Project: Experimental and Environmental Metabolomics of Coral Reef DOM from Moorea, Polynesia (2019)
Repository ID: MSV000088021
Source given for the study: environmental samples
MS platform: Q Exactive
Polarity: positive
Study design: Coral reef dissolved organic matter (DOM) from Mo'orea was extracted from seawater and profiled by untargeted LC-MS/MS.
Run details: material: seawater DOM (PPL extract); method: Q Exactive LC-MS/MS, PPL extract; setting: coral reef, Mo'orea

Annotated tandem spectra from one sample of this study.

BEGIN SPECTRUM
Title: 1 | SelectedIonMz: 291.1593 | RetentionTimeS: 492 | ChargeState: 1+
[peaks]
273.1488 [100] C17H21O3+ (H2O lost)
245.1538 [91] C16H21O2+ (CH2O2 lost)
255.1382 [32] C17H19O2+ (2 H2O lost)
227.1433 [24] C16H19O+ (CH2O2 + H2O lost)
145.1013 [22] C11H13+
291.1596 [18] precursor
105.0700 [16] C8H9+
143.0857 [16] C11H11+
157.1014 [16] C12H13+
119.0856 [15] C9H11+
END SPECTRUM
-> Level 3: related to the [M+H]+ ion of 14-Hydroxy-Parthenolide, C=C1C(=O)OC2C1CCC(CO)=CCCC1(C)OC21, with +C2H2 (+26.0157 Da). Likely C17H22O4, observed as [M+H]+. Treat the relationship as a lead only.

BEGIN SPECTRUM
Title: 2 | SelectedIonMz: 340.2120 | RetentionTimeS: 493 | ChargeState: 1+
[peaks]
273.1485 [100] C17H21O3+ (CH9NO2 lost)
245.1536 [37] C16H21O2+ (C2H9NO3 lost)
255.1380 [23] C17H19O2+ (CH11NO3 lost)
305.1746 [14] C18H25O4+ (H2O + NH3 lost)
291.1588 [10] C17H23O4+ (CH7NO lost)
227.1431 [8] C16H19O+
323.1849 [5] C18H27O5+ (NH3 lost)
145.1012 [5] C11H13+
209.1325 [5] C16H17+
189.0909 [4]
END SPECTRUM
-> Composition C18H30NO5+; not identified further.

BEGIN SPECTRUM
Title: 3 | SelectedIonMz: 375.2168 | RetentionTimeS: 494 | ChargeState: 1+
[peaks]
375.2173 [100] precursor
357.2069 [89] C22H29O4+ (H2O lost)
175.1120 [89] C12H15O+
107.0857 [79] C8H11+
105.0700 [78] C8H9+
157.1014 [76] C12H13+
297.1853 [75] C20H25O2+ (C2H6O3 lost)
131.0857 [71] C10H11+
119.0856 [70] C9H11+
145.1013 [70] C11H13+
END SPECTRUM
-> Composition C22H31O5+; not identified further.

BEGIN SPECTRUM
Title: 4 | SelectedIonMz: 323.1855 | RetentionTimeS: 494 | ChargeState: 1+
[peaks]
273.1487 [100] C17H21O3+ (CH6O2 lost)
245.1538 [48] C16H21O2+ (C2H6O3 lost)
255.1381 [30] C17H19O2+ (CH8O3 lost)
227.1432 [11] C16H19O+ (C2H8O4 lost)
145.1012 [8] C11H13+
209.1326 [7] C16H17+
105.0699 [7] C8H9+
169.1013 [7] C13H13+
189.0910 [6] C12H13O2+
231.1380 [6] C15H19O2+ (C3H8O3 lost)
END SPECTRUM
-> Composition C18H27O5+; not identified further.

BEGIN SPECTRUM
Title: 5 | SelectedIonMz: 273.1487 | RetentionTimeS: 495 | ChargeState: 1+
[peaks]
273.1488 [100] precursor
255.1383 [40] C17H19O2+ (H2O lost)
145.1013 [22] C11H13+
227.1436 [20] C16H19O+ (CH2O2 lost)
105.0700 [17] C8H9+
169.1014 [16] C13H13+
209.1328 [16]
157.1014 [15] C12H13+
143.0857 [15] C11H11+
189.0912 [15] C12H13O2+ (C5H8O lost)
END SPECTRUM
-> Level 3: related to the [M+H-H2O]+ ion of parthenolide, C=C1C(=O)OC2C1CCC(C)=CCCC1(C)OC21, with +C2H2O (+42.0106 Da). Ion formula C17H21O3+. Treat the relationship as a lead only. Co-elutes with 1, which gives this ion as a fragment: possibly formed in the source.
